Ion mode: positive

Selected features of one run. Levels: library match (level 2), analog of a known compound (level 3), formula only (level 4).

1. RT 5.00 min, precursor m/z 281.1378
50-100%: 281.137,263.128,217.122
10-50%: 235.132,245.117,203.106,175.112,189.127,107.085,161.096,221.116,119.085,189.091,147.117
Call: C15H20O5, [M+H]+: CC1C(=O)OC2C1CCC1(C)C(=O)C(=O)C(O)C(C)C21 or an isomer (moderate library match).
Fragment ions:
- 107.085 C8H11+ (C7H10O5 lost)
- 119.085 C9H11+ (C6H10O5 lost)
- 147.117 C11H15+ (C4H6O5 lost)
- 175.112 C12H15O+ (C3H6O4 lost)
- 189.091 C12H13O2+ (C3H8O3 lost)
- 189.127 C13H17O+ (C2H4O4 lost)
- 217.122 C14H17O2+ (CH2O2 + H2O lost)
- 235.132 C14H19O3+ (CH2O2 lost)
- 245.117 C15H17O3+ (2 H2O lost)
- 263.128 C15H19O4+ (H2O lost)
- 281.137 C15H21O5+ precursor

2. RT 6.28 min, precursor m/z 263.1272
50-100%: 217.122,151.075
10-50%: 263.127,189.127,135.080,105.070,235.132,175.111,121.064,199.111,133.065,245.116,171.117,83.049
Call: Level 3: C15H18O4 | [M+H]+ | CC1C(=O)OC2C3=C(CO)C(=O)C=CC3(C)CCC12 or isomer Alternative with the same formula: 9-(hydroxymethyl)-3,6-dimethyl-3,3a,4,5,9a,9b-hexahydroazuleno[4,5-b]furan-2,7-dione (CC1=C2C(=O)C=C(CO)C2C2OC(=O)C(C)C2CC1).
Fragment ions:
- 83.049 C5H7O+ (C10H12O3 lost)
- 105.070 C8H9+ (C7H10O4 lost)
- 121.064 C8H9O+ (C7H10O3 lost)
- 133.065 C9H9O+ (C6H10O3 lost)
- 135.080 C9H11O+ (C6H8O3 lost)
- 171.117 C13H15+ (C2H4O4 lost)
- 175.111 C12H15O+ (C3H4O3 lost)
- 189.127 C13H17O+ (C2H2O3 lost)
- 199.111 C14H15O+ (CH2O2 + H2O lost)
- 217.122 C14H17O2+ (CH2O2 lost)
- 263.127 C15H19O4+ precursor

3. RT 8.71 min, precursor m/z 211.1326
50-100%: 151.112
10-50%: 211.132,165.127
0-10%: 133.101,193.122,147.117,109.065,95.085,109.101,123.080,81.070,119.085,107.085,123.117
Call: Tentative: Jasmonic acid (C12H18O3, [M+H]+), O=C1CCC(CC(=O)O)C1CC=CCC, or a close isomer.
Fragment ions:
- 81.070 C6H9+ (C6H10O3 lost)
- 95.085 C7H11+ (C5H8O3 lost)
- 107.085 C8H11+ (C4H8O3 lost)
- 109.065 C7H9O+ (C5H10O2 lost)
- 109.101 C8H13+ (C4H6O3 lost)
- 119.085 C9H11+ (C3H8O3 lost)
- 123.117 C9H15+ (C3H4O3 lost)
- 147.117 C11H15+ (CH2O2 + H2O lost)
- 151.112 C10H15O+ (C2H4O2 lost)
- 165.127 C11H17O+ (CH2O2 lost)
- 193.122 C12H17O2+ (H2O lost)
- 211.132 C12H19O3+ precursor

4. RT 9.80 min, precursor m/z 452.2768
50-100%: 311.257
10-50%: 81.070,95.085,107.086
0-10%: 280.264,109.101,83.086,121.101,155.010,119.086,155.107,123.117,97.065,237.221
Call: LPE 16:1, C21H42NO7P, [M+H]+; lysophosphatidylethanolamine by its class-specific fragments.
Fragment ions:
- 81.070 C6H9+
- 83.086 C6H11+
- 95.085 C7H11+
- 97.065 C6H9O+
- 107.086 C8H11+
- 109.101 C8H13+
- 119.086 C9H11+
- 121.101 C9H13+
- 123.117 C9H15+
- 155.010 C3H8O5P+
- 155.107 C9H15O2+
- 237.221 C16H29O+
- 280.264 C18H34NO+ (C3H9O6P lost)
- 311.257 C19H35O3+ (C2H8NO4P lost)

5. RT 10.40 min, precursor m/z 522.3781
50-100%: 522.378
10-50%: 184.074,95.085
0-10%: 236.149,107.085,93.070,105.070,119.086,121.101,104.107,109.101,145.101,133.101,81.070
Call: lyso-DGTS or lyso-DGTA betaine lipid; LDGTS 20:4; C30H51NO6; [M+H]+.
Fragment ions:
- 81.070 C6H9+
- 93.070 C7H9+
- 95.085 C7H11+
- 105.070 C8H9+
- 107.085 C8H11+
- 109.101 C8H13+
- 119.086 C9H11+
- 121.101 C9H13+
- 236.149 C10H22NO5+
- 522.378 C30H52NO6+ precursor

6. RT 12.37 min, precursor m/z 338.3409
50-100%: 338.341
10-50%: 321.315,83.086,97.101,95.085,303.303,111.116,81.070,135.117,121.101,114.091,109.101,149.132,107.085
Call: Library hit: NCCCCCCCCCCCCCCCC(=O)C1CCCCC1; C22H43NO; [M+H]+. The spectrum does not place double bonds or branches.
Fragment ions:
- 81.070 C6H9+
- 83.086 C6H11+
- 95.085 C7H11+
- 97.101 C7H13+
- 107.085 C8H11+
- 109.101 C8H13+
- 111.116 C8H15+
- 114.091 C6H12NO+
- 121.101 C9H13+
- 135.117 C10H15+
- 149.132 C11H17+ (C11H27NO lost)
- 303.303 C22H39+ (H2O + NH3 lost)
- 321.315 C22H41O+ (NH3 lost)
- 338.341 C22H44NO+ precursor
